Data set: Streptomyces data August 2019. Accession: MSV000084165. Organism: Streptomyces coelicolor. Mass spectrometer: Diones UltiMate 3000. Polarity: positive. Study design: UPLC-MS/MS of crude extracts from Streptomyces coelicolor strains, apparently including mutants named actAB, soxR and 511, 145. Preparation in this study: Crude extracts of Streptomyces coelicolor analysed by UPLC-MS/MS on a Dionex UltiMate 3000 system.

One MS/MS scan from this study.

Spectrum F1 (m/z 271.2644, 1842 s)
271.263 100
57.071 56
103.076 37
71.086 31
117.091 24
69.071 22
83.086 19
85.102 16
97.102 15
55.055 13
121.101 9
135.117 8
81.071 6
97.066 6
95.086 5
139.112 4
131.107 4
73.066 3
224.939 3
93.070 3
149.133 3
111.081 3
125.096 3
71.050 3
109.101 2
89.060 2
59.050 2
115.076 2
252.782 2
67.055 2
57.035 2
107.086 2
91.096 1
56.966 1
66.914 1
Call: Likely formula C17H34O2 ([M+H]+, ion C17H35O2+). Class: Fatty Acyls. Confidence 0.99.
Ranked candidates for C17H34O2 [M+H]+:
- Methyl hexadecanoate, CCCCCCCCCCCCCCCC(=O)OC (38%)
- none of these (62%)
Peak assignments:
- 55.055 C4H7+
- 57.071 C4H9+
- 59.050 C3H7O+
- 69.071 C5H9+
- 71.050 C4H7O+
- 71.086 C5H11+
- 73.066 C4H9O+
- 81.071 C6H9+
- 83.086 C6H11+
- 85.102 C6H13+
- 93.070 C7H9+
- 95.086 C7H11+
- 97.066 C6H9O+
- 97.102 C7H13+
- 103.076 C5H11O2+
- 109.101 C8H13+
- 111.081 C7H11O+
- 117.091 C6H13O2+
- 121.101 C9H13+
- 125.096 C8H13O+
- 131.107 C7H15O2+
- 135.117 C10H15+
- 139.112 C9H15O+
- 149.133 C11H17+
- 271.263 C17H35O2+ precursor
